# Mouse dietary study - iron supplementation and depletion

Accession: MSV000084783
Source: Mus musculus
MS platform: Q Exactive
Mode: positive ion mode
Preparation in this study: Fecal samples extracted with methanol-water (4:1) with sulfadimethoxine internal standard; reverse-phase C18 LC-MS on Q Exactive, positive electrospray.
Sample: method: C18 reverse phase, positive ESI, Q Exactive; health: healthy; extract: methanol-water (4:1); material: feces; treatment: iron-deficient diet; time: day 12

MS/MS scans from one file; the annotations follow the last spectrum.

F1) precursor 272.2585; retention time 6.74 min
large, 10-100%: m/z 224.2376 [C15H30N+ (CH4O2 lost)], 236.2371 [C16H30N+ (2 H2O lost)], 254.2479 [C16H32NO+ (H2O lost)]
small, 0-10%: m/z 79.0549 [C6H7+], 81.0707 [C6H9+], 82.0656 [C5H8N+], 83.0862 [C6H11+], 93.0706 [C7H9+], 95.0864 [C7H11+], 107.0860 [C8H11+], 121.1016 [C9H13+], 135.1177
F2) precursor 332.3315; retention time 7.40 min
large, 10-100%: m/z 91.0548 [C7H7+], 240.2687 [C16H34N+ (C7H8 lost)], 332.3314 [precursor]
small, 0-10%: m/z 306.2237, 306.2648, 306.2926
F3) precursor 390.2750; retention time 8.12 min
large, 10-100%: m/z 164.0833 [C10H12O2+•], 165.0912 [C10H13O2+], 205.1224 [C13H17O2+], 344.2718 [C21H34N3O+ (CH2O2 lost)], 372.2628, 390.2761 [precursor]
small, 0-10%: m/z 81.0704, 136.0884, 173.1329, 201.1261, 203.1070, 306.3799, 340.2701
F4) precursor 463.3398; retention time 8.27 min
large, 10-100%: m/z 81.0706 [C6H9+], 95.0860 [C7H11+], 109.1014 [C8H13+], 123.1171 [C9H15+], 137.1328 [C10H17+], 151.0757 [C9H11O2+], 165.0912 [C10H13O2+], 167.0703 [C9H11O3+], 189.0914 [C12H13O2+], 203.1072 [C13H15O2+], 205.1223 [C13H17O2+], 223.0640, 225.0430, 299.0621, 355.0730, 427.3191, 445.3293
small, 0-10%: m/z 83.0862 [C6H11+], 97.1020 [C7H13+], 107.0860 [C8H11+], 165.0541, 179.0706 [C10H11O3+], 191.1077 [C12H15O2+], 193.0863 [C11H13O3+], 207.1021 [C12H15O3+], 221.1171 [C13H17O3+], 281.0522, 285.0098
F5) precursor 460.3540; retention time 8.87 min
large, 10-100%: m/z 164.0833, 165.0911 [C10H13O2+], 205.1230 [C13H17O2+], 414.3482 [C26H44N3O+ (CH2O2 lost)], 442.3433 [C27H44N3O2+ (H2O lost)], 460.3548 [precursor]
small, 0-10%: m/z 81.0707 [C6H9+], 95.0860 [C7H11+], 107.0861, 109.1016 [C8H13+], 119.0860, 121.1005, 123.1176, 136.0885, 137.1325, 166.0952, 177.0911, 187.1117 [C13H15O+], 201.1273, 203.1063, 206.1255, 282.3304, 377.2356

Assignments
F1 (272.2585): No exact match. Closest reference: 1-(hydroxyamino)pentadecan-2-ol, CCCCCCCCCCCCCC(O)CNO ([M+H]+ 260.2584), shifted by +12.0000 (+C). 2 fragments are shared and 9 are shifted. Ion C16H34NO2+, neutral C16H33NO2. The link is tentative.
F2 (332.3315): Ion formula C23H42N+; adduct and structure open.
F3 (390.2750): Formula C22H35N3O3 ([M+H]+), rings plus double bonds: 7. No structure assigned.
F4 (463.3398): Ion formula C28H47O5+; adduct and structure open.
F5 (460.3540): Formula C27H45N3O3 ([M+H]+), rings plus double bonds: 7. No structure assigned.
